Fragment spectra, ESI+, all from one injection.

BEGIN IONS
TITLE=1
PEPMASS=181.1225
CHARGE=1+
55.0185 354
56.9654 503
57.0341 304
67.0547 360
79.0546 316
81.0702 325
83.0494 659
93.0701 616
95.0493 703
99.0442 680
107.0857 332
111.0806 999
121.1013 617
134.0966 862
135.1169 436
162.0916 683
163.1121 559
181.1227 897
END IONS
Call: The ion is C11H17O2+. May be an in-source fragment. (p = 0.99). RT = 3.0 min.
Peak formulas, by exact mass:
  m/z 55.0185 C3H3O+
  m/z 57.0341 C3H5O+
  m/z 67.0547 C5H7+
  m/z 79.0546 C6H7+
  m/z 81.0702 C6H9+
  m/z 83.0494 C5H7O+
  m/z 93.0701 C7H9+
  m/z 95.0493 C6H7O+
  m/z 99.0442 C5H7O2+
  m/z 107.0857 C8H11+
  m/z 111.0806 C7H11O+
  m/z 135.1169 C10H15+
  m/z 163.1121 C11H15O+
  m/z 181.1227 C11H17O2+ precursor

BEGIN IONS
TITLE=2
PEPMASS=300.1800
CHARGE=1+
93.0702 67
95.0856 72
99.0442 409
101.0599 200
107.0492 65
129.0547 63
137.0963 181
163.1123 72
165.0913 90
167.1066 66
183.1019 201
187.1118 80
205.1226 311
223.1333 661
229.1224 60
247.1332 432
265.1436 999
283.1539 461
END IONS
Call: Ion C15H26NO5+, likely [M+NH4]+ of C15H22O5; structure open. (p = 0.96). RT = 3.0 min.
Peak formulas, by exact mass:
  m/z 93.0702 C7H9+
  m/z 95.0856 C7H11+
  m/z 99.0442 C5H7O2+
  m/z 101.0599 C5H9O2+
  m/z 107.0492 C7H7O+
  m/z 129.0547 C6H9O3+
  m/z 137.0963 C9H13O+
  m/z 163.1123 C11H15O+
  m/z 165.0913 C10H13O2+
  m/z 167.1066 C10H15O2+
  m/z 183.1019 C10H15O3+
  m/z 187.1118 C13H15O+
  m/z 205.1226 C13H17O2+
  m/z 223.1333 C13H19O3+
  m/z 229.1224 C15H17O2+
  m/z 247.1332 C15H19O3+
  m/z 265.1436 C15H21O4+
  m/z 283.1539 C15H23O5+

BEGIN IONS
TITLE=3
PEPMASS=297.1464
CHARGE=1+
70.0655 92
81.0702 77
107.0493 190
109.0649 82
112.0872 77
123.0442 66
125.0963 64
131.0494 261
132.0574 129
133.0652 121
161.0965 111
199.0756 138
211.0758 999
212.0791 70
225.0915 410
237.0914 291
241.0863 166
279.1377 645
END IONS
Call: Ion C19H21O3+, likely [M+H]+ of C19H20O3; structure open. (p = 0.97). RT = 3.1 min.
Ranked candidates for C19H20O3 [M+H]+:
  0.06 Acerogenin L, O=C1CCCCc2ccc(cc2)Oc2cc(ccc2O)CC1
  0.04 Oc1ccc2cc1Oc1ccc(cc1)CCC(O)CCC=C2 (in silico)
  0.90 other
Peak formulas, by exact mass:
  m/z 81.0702 C6H9+
  m/z 107.0493 C7H7O+
  m/z 109.0649 C7H9O+
  m/z 123.0442 C7H7O2+
  m/z 131.0494 C9H7O+
  m/z 132.0574 C9H8O+•
  m/z 133.0652 C9H9O+
  m/z 161.0965 C11H13O+
  m/z 199.0756 C13H11O2+
  m/z 211.0758 C14H11O2+
  m/z 225.0915 C15H13O2+
  m/z 237.0914 C16H13O2+
  m/z 241.0863 C15H13O3+
  m/z 279.1377 C19H19O2+

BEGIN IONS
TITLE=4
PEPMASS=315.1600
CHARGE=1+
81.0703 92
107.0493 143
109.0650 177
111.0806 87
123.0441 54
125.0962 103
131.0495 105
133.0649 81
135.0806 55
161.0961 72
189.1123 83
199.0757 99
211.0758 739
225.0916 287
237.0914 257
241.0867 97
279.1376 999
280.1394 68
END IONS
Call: The ion is C19H23O4+. (p = 1.00). RT = 3.1 min.
Peak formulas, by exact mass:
  m/z 81.0703 C6H9+
  m/z 107.0493 C7H7O+
  m/z 109.0650 C7H9O+
  m/z 111.0806 C7H11O+
  m/z 123.0441 C7H7O2+
  m/z 131.0495 C9H7O+
  m/z 133.0649 C9H9O+
  m/z 135.0806 C9H11O+
  m/z 161.0961 C11H13O+
  m/z 189.1123 C9H17O4+
  m/z 199.0757 C13H11O2+
  m/z 211.0758 C14H11O2+
  m/z 225.0916 C15H13O2+
  m/z 237.0914 C16H13O2+
  m/z 241.0867 C15H13O3+
  m/z 279.1376 C19H19O2+

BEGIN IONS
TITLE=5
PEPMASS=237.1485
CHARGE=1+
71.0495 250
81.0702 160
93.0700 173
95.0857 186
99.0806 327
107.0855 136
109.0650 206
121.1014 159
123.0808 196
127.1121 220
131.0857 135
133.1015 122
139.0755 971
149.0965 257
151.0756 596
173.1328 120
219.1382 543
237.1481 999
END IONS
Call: The ion is C14H21O3+. (p = 1.00). RT = 3.1 min.
Peak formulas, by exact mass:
  m/z 71.0495 C4H7O+
  m/z 81.0702 C6H9+
  m/z 93.0700 C7H9+
  m/z 95.0857 C7H11+
  m/z 99.0806 C6H11O+
  m/z 107.0855 C8H11+
  m/z 109.0650 C7H9O+
  m/z 127.1121 C8H15O+
  m/z 131.0857 C10H11+
  m/z 139.0755 C8H11O2+
  m/z 149.0965 C10H13O+
  m/z 151.0756 C9H11O2+
  m/z 173.1328 C13H17+
  m/z 219.1382 C14H19O2+
  m/z 237.1481 C14H21O3+ precursor

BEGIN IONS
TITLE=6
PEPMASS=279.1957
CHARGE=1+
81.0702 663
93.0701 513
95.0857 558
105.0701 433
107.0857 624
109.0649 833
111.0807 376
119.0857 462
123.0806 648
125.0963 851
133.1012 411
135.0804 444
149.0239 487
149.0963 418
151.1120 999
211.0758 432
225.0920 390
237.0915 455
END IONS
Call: The ion is C17H27O3+. (p = 1.00). RT = 3.1 min.
Peak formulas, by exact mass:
  m/z 81.0702 C6H9+
  m/z 93.0701 C7H9+
  m/z 95.0857 C7H11+
  m/z 105.0701 C8H9+
  m/z 107.0857 C8H11+
  m/z 109.0649 C7H9O+
  m/z 111.0807 C7H11O+
  m/z 119.0857 C9H11+
  m/z 135.0804 C9H11O+
  m/z 149.0963 C10H13O+
  m/z 151.1120 C10H15O+

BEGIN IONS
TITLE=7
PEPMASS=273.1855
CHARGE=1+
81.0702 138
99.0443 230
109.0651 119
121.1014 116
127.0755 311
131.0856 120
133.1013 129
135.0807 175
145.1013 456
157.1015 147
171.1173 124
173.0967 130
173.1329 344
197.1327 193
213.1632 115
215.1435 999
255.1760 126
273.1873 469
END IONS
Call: The ion is C18H25O2+. This ion alone may not settle the call. (p = 0.96). RT = 3.2 min.
Peak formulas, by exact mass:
  m/z 81.0702 C6H9+
  m/z 99.0443 C5H7O2+
  m/z 109.0651 C7H9O+
  m/z 127.0755 C7H11O2+
  m/z 131.0856 C10H11+
  m/z 135.0807 C9H11O+
  m/z 145.1013 C11H13+
  m/z 157.1015 C12H13+
  m/z 171.1173 C13H15+
  m/z 173.0967 C12H13O+
  m/z 173.1329 C13H17+
  m/z 197.1327 C15H17+
  m/z 213.1632 C16H21+
  m/z 215.1435 C15H19O+
  m/z 255.1760 C18H23O+
  m/z 273.1873 C18H25O2+ precursor

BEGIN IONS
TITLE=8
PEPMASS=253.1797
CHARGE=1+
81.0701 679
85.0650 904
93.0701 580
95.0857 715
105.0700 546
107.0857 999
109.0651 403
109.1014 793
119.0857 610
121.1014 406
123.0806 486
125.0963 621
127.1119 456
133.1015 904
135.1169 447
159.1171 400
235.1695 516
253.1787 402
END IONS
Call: Ion C15H25O3+, likely [M+H]+ of C15H24O3; structure open. (p = 0.78). RT = 3.2 min.
Peak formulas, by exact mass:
  m/z 81.0701 C6H9+
  m/z 85.0650 C5H9O+
  m/z 93.0701 C7H9+
  m/z 95.0857 C7H11+
  m/z 105.0700 C8H9+
  m/z 107.0857 C8H11+
  m/z 109.0651 C7H9O+
  m/z 109.1014 C8H13+
  m/z 119.0857 C9H11+
  m/z 127.1119 C8H15O+
  m/z 135.1169 C10H15+
  m/z 159.1171 C12H15+
  m/z 235.1695 C15H23O2+
  m/z 253.1787 C15H25O3+ precursor

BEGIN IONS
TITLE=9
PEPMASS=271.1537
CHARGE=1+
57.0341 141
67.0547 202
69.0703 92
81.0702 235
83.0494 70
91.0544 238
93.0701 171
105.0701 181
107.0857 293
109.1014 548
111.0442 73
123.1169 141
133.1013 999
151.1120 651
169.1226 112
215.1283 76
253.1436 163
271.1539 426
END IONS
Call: The ion is C14H23O5+. (p = 0.99). RT = 3.2 min.
Peak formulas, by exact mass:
  m/z 57.0341 C3H5O+
  m/z 67.0547 C5H7+
  m/z 69.0703 C5H9+
  m/z 81.0702 C6H9+
  m/z 83.0494 C5H7O+
  m/z 91.0544 C7H7+
  m/z 93.0701 C7H9+
  m/z 105.0701 C8H9+
  m/z 107.0857 C8H11+
  m/z 109.1014 C8H13+
  m/z 111.0442 C6H7O2+
  m/z 123.1169 C9H15+
  m/z 151.1120 C10H15O+
  m/z 169.1226 C10H17O2+
  m/z 215.1283 C11H19O4+
  m/z 253.1436 C14H21O4+
  m/z 271.1539 C14H23O5+ precursor

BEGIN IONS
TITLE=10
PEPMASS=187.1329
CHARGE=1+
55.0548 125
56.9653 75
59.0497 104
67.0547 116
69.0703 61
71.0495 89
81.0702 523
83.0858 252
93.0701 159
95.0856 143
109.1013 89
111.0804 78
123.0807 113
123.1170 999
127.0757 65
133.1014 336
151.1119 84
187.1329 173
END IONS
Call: Ion C10H19O3+, likely [M+H]+ of C10H18O3; structure open. (p = 0.96). RT = 3.2 min.
Peak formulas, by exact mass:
  m/z 55.0548 C4H7+
  m/z 59.0497 C3H7O+
  m/z 67.0547 C5H7+
  m/z 69.0703 C5H9+
  m/z 71.0495 C4H7O+
  m/z 81.0702 C6H9+
  m/z 83.0858 C6H11+
  m/z 93.0701 C7H9+
  m/z 95.0856 C7H11+
  m/z 109.1013 C8H13+
  m/z 111.0804 C7H11O+
  m/z 123.1170 C9H15+
  m/z 127.0757 C7H11O2+
  m/z 151.1119 C10H15O+
  m/z 187.1329 C10H19O3+ precursor

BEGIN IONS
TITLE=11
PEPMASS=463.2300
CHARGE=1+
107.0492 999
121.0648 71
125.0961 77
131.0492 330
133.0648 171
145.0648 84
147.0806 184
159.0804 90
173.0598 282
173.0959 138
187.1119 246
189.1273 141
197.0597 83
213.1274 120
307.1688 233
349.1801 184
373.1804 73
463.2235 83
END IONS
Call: Level 3: C25H34O8 | [M+H]+ | 2-[1,7-bis(4-hydroxyphenyl)heptan-3-yloxy]-6-(hydroxymethyl)oxane-3,4,5-triol or isomer | OCC1OC(OC(CCCCc2ccc(O)cc2)CCc2ccc(O)cc2)C(O)C(O)C1O. Belongs to Phenylpropanoids and polyketides / Diarylheptanoids. RT = 3.2 min.
Peak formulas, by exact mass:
  m/z 107.0492 C7H7O+
  m/z 121.0648 C8H9O+
  m/z 131.0492 C9H7O+
  m/z 133.0648 C9H9O+
  m/z 145.0648 C10H9O+
  m/z 147.0806 C10H11O+
  m/z 159.0804 C11H11O+
  m/z 173.0598 C11H9O2+
  m/z 173.0959 C12H13O+
  m/z 187.1119 C13H15O+
  m/z 189.1273 C13H17O+
  m/z 197.0597 C13H9O2+
  m/z 213.1274 C15H17O+
  m/z 349.1801 C23H25O3+
  m/z 373.1804 C25H25O3+

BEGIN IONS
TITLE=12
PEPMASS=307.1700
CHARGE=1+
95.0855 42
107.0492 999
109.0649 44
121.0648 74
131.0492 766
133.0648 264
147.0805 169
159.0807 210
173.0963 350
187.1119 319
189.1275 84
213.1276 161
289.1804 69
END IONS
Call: The ion is C21H23O2+. (p = 0.98). RT = 3.3 min.
Peak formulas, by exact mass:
  m/z 95.0855 C7H11+
  m/z 107.0492 C7H7O+
  m/z 109.0649 C7H9O+
  m/z 121.0648 C8H9O+
  m/z 131.0492 C9H7O+
  m/z 133.0648 C9H9O+
  m/z 147.0805 C10H11O+
  m/z 159.0807 C11H11O+
  m/z 173.0963 C12H13O+
  m/z 187.1119 C13H15O+
  m/z 189.1275 C13H17O+
  m/z 213.1276 C15H17O+

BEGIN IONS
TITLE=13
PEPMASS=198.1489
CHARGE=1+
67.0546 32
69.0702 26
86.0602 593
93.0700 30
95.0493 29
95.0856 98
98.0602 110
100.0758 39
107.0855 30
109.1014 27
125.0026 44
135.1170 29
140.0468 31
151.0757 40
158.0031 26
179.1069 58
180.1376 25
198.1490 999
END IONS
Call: The ion is C11H20NO2+. (p = 0.99). RT = 3.3 min.
Peak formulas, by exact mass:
  m/z 67.0546 C5H7+
  m/z 69.0702 C5H9+
  m/z 86.0602 C4H8NO+
  m/z 93.0700 C7H9+
  m/z 95.0493 C6H7O+
  m/z 95.0856 C7H11+
  m/z 98.0602 C5H8NO+
  m/z 100.0758 C5H10NO+
  m/z 107.0855 C8H11+
  m/z 109.1014 C8H13+
  m/z 135.1170 C10H15+
  m/z 180.1376 C11H18NO+
  m/z 198.1490 C11H20NO2+ precursor

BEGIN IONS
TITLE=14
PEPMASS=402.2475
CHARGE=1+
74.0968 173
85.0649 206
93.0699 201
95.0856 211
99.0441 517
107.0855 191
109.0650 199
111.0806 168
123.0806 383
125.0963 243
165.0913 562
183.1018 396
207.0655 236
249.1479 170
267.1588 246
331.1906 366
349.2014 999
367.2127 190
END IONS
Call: Ion C20H36NO7+, likely [M+NH4]+ of C20H32O7; structure open. (p = 0.97). RT = 3.3 min.
Peak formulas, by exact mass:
  m/z 85.0649 C5H9O+
  m/z 93.0699 C7H9+
  m/z 95.0856 C7H11+
  m/z 99.0441 C5H7O2+
  m/z 107.0855 C8H11+
  m/z 109.0650 C7H9O+
  m/z 111.0806 C7H11O+
  m/z 165.0913 C10H13O2+
  m/z 183.1018 C10H15O3+
  m/z 207.0655 C11H11O4+
  m/z 267.1588 C15H23O4+
  m/z 331.1906 C20H27O4+
  m/z 349.2014 C20H29O5+
  m/z 367.2127 C20H31O6+

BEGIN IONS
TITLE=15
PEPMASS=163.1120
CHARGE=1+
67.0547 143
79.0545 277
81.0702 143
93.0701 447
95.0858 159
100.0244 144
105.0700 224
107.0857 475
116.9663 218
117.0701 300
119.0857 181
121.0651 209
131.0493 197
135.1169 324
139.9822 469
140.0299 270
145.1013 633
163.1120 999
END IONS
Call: The ion is C11H15O+. (p = 1.00). RT = 3.3 min.
Peak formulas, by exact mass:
  m/z 67.0547 C5H7+
  m/z 79.0545 C6H7+
  m/z 81.0702 C6H9+
  m/z 93.0701 C7H9+
  m/z 95.0858 C7H11+
  m/z 105.0700 C8H9+
  m/z 107.0857 C8H11+
  m/z 117.0701 C9H9+
  m/z 119.0857 C9H11+
  m/z 121.0651 C8H9O+
  m/z 135.1169 C10H15+
  m/z 145.1013 C11H13+
  m/z 163.1120 C11H15O+ precursor

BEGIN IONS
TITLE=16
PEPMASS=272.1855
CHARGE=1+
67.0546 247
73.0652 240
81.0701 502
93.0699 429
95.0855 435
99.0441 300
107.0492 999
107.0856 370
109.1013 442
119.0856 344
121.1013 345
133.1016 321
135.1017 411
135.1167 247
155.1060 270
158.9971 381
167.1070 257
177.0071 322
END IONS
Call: Ion C14H26NO4+, likely [M+NH4]+ of C14H22O4; structure open. (p = 0.93). RT = 3.4 min.
Peak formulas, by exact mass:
  m/z 67.0546 C5H7+
  m/z 73.0652 C4H9O+
  m/z 81.0701 C6H9+
  m/z 93.0699 C7H9+
  m/z 95.0855 C7H11+
  m/z 99.0441 C5H7O2+
  m/z 107.0492 C7H7O+
  m/z 107.0856 C8H11+
  m/z 109.1013 C8H13+
  m/z 119.0856 C9H11+
  m/z 135.1017 C6H15O3+
  m/z 135.1167 C10H15+
  m/z 155.1060 C9H15O2+
  m/z 167.1070 C10H15O2+

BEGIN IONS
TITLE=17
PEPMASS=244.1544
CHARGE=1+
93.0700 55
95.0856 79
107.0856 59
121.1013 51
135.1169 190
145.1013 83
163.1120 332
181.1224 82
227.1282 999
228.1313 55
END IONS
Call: The ion is C12H22NO4+. (p = 1.00). RT = 3.4 min.
Peak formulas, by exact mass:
  m/z 93.0700 C7H9+
  m/z 95.0856 C7H11+
  m/z 107.0856 C8H11+
  m/z 135.1169 C10H15+
  m/z 145.1013 C11H13+
  m/z 163.1120 C11H15O+
  m/z 181.1224 C11H17O2+
  m/z 227.1282 C12H19O4+

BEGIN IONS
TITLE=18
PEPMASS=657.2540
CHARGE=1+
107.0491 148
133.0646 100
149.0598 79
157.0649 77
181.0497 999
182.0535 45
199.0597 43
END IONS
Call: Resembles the [M+H]+ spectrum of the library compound (O=C(CCc1ccc(O)cc1)CC(CCc1ccc(O)cc1)OC1OC(COC(=O)C=Cc2ccc(O)cc2)C(O)C(O)C1O, m/z 623.2487); the precursor differs by +H2O2. That gives C34H40O13 ([M+H]+). Most simply two hydroxyls across a double bond, position undetermined. RT = 3.4 min.
Peak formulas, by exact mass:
  m/z 107.0491 C7H7O+
  m/z 133.0646 C9H9O+
  m/z 149.0598 C9H9O2+
  m/z 157.0649 C11H9O+
  m/z 181.0497 C9H9O4+
  m/z 199.0597 C9H11O5+

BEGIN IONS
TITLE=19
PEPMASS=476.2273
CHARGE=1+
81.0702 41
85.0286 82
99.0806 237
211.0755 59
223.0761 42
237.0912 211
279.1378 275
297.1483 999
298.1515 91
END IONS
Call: Ion C25H34NO8+, likely [M+NH4]+ of C25H30O8; structure open. (p = 1.00). RT = 3.4 min.
Ranked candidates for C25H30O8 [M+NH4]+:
  0.14 O=C1CCCCc2ccc(O)c(c2)-c2cc(ccc2OC2OC(CO)C(O)C(O)C2O)CC1
  0.11 O=C1CCCCc2ccc(OC3OC(CO)C(O)C(O)C3O)c(c2)Oc2ccc(cc2)CC1
  0.75 other
Peak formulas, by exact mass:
  m/z 81.0702 C6H9+
  m/z 85.0286 C4H5O2+
  m/z 99.0806 C6H11O+
  m/z 211.0755 C14H11O2+
  m/z 223.0761 C15H11O2+
  m/z 237.0912 C16H13O2+
  m/z 279.1378 C19H19O2+
  m/z 297.1483 C19H21O3+

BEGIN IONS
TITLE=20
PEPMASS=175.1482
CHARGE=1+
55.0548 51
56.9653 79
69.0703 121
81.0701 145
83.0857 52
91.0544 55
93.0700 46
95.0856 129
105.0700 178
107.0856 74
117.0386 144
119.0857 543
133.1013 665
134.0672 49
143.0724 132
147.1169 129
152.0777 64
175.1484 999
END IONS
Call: The ion is C13H19+. (p = 1.00). RT = 3.5 min.
Peak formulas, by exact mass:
  m/z 55.0548 C4H7+
  m/z 69.0703 C5H9+
  m/z 81.0701 C6H9+
  m/z 83.0857 C6H11+
  m/z 91.0544 C7H7+
  m/z 93.0700 C7H9+
  m/z 95.0856 C7H11+
  m/z 105.0700 C8H9+
  m/z 107.0856 C8H11+
  m/z 119.0857 C9H11+
  m/z 147.1169 C11H15+
  m/z 175.1484 C13H19+ precursor

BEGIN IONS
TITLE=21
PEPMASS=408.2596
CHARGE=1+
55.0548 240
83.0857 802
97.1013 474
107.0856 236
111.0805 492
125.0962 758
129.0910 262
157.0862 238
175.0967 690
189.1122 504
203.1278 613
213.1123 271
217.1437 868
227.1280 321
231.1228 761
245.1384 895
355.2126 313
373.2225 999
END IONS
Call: Ion C19H38NO8+, likely [M+NH4]+ of C19H34O8; structure open. (p = 0.99). RT = 3.5 min.
Peak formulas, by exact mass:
  m/z 55.0548 C4H7+
  m/z 83.0857 C6H11+
  m/z 97.1013 C7H13+
  m/z 107.0856 C8H11+
  m/z 111.0805 C7H11O+
  m/z 129.0910 C7H13O2+
  m/z 157.0862 C8H13O3+
  m/z 175.0967 C8H15O4+
  m/z 189.1122 C9H17O4+
  m/z 203.1278 C10H19O4+
  m/z 213.1123 C11H17O4+
  m/z 217.1437 C11H21O4+
  m/z 231.1228 C11H19O5+
  m/z 245.1384 C12H21O5+
  m/z 355.2126 C19H31O6+
  m/z 373.2225 C19H33O7+

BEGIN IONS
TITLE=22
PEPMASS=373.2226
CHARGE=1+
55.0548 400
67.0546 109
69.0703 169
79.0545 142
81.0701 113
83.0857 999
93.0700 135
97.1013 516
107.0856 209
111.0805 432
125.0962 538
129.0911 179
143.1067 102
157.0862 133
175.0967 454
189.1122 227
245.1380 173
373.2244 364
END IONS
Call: Tentative composition C19H33O7+. (p = 0.88) May be an in-source fragment of scan 21. RT = 3.5 min.
Peak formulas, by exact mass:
  m/z 55.0548 C4H7+
  m/z 67.0546 C5H7+
  m/z 69.0703 C5H9+
  m/z 79.0545 C6H7+
  m/z 81.0701 C6H9+
  m/z 83.0857 C6H11+
  m/z 93.0700 C7H9+
  m/z 97.1013 C7H13+
  m/z 107.0856 C8H11+
  m/z 111.0805 C7H11O+
  m/z 129.0911 C7H13O2+
  m/z 143.1067 C8H15O2+
  m/z 157.0862 C8H13O3+
  m/z 175.0967 C8H15O4+
  m/z 189.1122 C9H17O4+
  m/z 245.1380 C12H21O5+
  m/z 373.2244 C19H33O7+ precursor

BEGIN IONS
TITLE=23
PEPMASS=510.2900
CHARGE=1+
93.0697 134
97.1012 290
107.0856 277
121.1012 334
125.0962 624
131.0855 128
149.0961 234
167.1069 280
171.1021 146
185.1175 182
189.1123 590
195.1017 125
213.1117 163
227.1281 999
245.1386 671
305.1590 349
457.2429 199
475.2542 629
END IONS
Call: Ion C23H44NO11+, likely [M+NH4]+ of C23H40O11; structure open. (p = 0.99). RT = 3.6 min.
Peak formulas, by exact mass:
  m/z 93.0697 C7H9+
  m/z 97.1012 C7H13+
  m/z 107.0856 C8H11+
  m/z 131.0855 C10H11+
  m/z 149.0961 C10H13O+
  m/z 167.1069 C10H15O2+
  m/z 171.1021 C9H15O3+
  m/z 185.1175 C10H17O3+
  m/z 189.1123 C9H17O4+
  m/z 195.1017 C11H15O3+
  m/z 213.1117 C11H17O4+
  m/z 227.1281 C12H19O4+
  m/z 245.1386 C12H21O5+
  m/z 305.1590 C14H25O7+
  m/z 457.2429 C23H37O9+
  m/z 475.2542 C23H39O10+

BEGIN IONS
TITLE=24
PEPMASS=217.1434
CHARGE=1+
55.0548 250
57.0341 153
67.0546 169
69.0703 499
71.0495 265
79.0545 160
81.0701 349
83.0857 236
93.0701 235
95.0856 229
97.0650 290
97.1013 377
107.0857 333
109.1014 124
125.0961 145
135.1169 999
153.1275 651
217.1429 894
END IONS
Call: The ion is C11H21O4+. (p = 1.00). RT = 3.6 min.
Peak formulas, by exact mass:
  m/z 55.0548 C4H7+
  m/z 57.0341 C3H5O+
  m/z 67.0546 C5H7+
  m/z 69.0703 C5H9+
  m/z 71.0495 C4H7O+
  m/z 79.0545 C6H7+
  m/z 81.0701 C6H9+
  m/z 83.0857 C6H11+
  m/z 93.0701 C7H9+
  m/z 95.0856 C7H11+
  m/z 97.0650 C6H9O+
  m/z 97.1013 C7H13+
  m/z 107.0857 C8H11+
  m/z 109.1014 C8H13+
  m/z 135.1169 C10H15+
  m/z 153.1275 C10H17O+
  m/z 217.1429 C11H21O4+ precursor

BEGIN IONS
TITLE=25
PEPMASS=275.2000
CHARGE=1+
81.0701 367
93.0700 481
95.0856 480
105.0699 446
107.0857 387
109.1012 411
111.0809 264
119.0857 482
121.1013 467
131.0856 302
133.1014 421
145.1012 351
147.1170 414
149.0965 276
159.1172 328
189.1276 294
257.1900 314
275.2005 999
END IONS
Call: The ion is C18H27O2+. (p = 1.00). RT = 3.6 min.
Peak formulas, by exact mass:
  m/z 81.0701 C6H9+
  m/z 93.0700 C7H9+
  m/z 95.0856 C7H11+
  m/z 105.0699 C8H9+
  m/z 107.0857 C8H11+
  m/z 109.1012 C8H13+
  m/z 111.0809 C7H11O+
  m/z 119.0857 C9H11+
  m/z 131.0856 C10H11+
  m/z 145.1012 C11H13+
  m/z 147.1170 C11H15+
  m/z 149.0965 C10H13O+
  m/z 159.1172 C12H15+
  m/z 189.1276 C13H17O+
  m/z 257.1900 C18H25O+
  m/z 275.2005 C18H27O2+ precursor

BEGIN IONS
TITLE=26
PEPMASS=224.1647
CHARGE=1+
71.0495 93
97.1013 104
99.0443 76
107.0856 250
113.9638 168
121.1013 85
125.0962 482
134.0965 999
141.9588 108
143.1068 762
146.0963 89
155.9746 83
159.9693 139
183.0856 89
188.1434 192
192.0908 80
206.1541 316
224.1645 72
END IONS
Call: The ion is C13H22NO2+. (p = 1.00). RT = 3.7 min.
Peak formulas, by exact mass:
  m/z 71.0495 C4H7O+
  m/z 97.1013 C7H13+
  m/z 99.0443 C5H7O2+
  m/z 107.0856 C8H11+
  m/z 134.0965 C9H12N+
  m/z 143.1068 C8H15O2+
  m/z 146.0963 C10H12N+
  m/z 188.1434 C13H18N+
  m/z 206.1541 C13H20NO+
  m/z 224.1645 C13H22NO2+ precursor

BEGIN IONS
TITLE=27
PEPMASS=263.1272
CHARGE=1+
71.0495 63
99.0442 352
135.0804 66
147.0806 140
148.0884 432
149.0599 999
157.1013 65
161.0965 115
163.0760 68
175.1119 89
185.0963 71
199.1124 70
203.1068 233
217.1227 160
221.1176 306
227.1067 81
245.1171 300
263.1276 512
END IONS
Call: The ion is C15H19O4+. (p = 1.00). RT = 3.7 min.
Peak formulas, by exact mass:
  m/z 71.0495 C4H7O+
  m/z 99.0442 C5H7O2+
  m/z 135.0804 C9H11O+
  m/z 147.0806 C10H11O+
  m/z 148.0884 C10H12O+•
  m/z 149.0599 C9H9O2+
  m/z 157.1013 C12H13+
  m/z 161.0965 C11H13O+
  m/z 163.0760 C10H11O2+
  m/z 175.1119 C12H15O+
  m/z 185.0963 C13H13O+
  m/z 199.1124 C14H15O+
  m/z 203.1068 C13H15O2+
  m/z 217.1227 C14H17O2+
  m/z 221.1176 C13H17O3+
  m/z 227.1067 C15H15O2+
  m/z 245.1171 C15H17O3+
  m/z 263.1276 C15H19O4+ precursor

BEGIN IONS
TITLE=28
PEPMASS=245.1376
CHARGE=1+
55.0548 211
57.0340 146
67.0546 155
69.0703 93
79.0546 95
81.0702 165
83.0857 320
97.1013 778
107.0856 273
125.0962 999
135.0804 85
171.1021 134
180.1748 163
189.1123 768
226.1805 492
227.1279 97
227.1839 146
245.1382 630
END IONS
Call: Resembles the [M+H]+ spectrum of Diethyl 2-methyl-3-oxosuccinate (CCOC(=O)C(=O)C(C)C(=O)OCC, m/z 203.0914); the precursor differs by +C3H6. Ion C12H21O5+, neutral C12H20O5. Treat the relationship as a lead only. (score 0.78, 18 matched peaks). RT = 3.7 min.
Peak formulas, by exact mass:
  m/z 55.0548 C4H7+
  m/z 57.0340 C3H5O+
  m/z 67.0546 C5H7+
  m/z 69.0703 C5H9+
  m/z 79.0546 C6H7+
  m/z 81.0702 C6H9+
  m/z 83.0857 C6H11+
  m/z 97.1013 C7H13+
  m/z 107.0856 C8H11+
  m/z 135.0804 C9H11O+
  m/z 171.1021 C9H15O3+
  m/z 189.1123 C9H17O4+
  m/z 245.1382 C12H21O5+ precursor

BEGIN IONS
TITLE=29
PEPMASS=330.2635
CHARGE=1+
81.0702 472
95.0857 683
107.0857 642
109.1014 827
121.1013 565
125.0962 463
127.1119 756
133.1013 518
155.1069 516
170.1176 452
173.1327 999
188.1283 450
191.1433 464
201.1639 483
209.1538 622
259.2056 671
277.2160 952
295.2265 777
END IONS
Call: The ion is C18H36NO4+. (p = 1.00). RT = 3.7 min.
Peak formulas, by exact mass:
  m/z 81.0702 C6H9+
  m/z 95.0857 C7H11+
  m/z 107.0857 C8H11+
  m/z 109.1014 C8H13+
  m/z 127.1119 C8H15O+
  m/z 155.1069 C9H15O2+
  m/z 170.1176 C9H16NO2+
  m/z 173.1327 C13H17+
  m/z 188.1283 C9H18NO3+
  m/z 201.1639 C15H21+
  m/z 259.2056 C18H27O+
  m/z 277.2160 C18H29O2+
  m/z 295.2265 C18H31O3+

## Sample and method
Species: Homo sapiens
MS platform: Q Exactive
Sample metadata: extract: ethanol-water (9:1); method: C18 positive ESI, Q Exactive; material: arm skin; clinical group: healthy
Data set: Amerindians UrbanizationGradient
Accession: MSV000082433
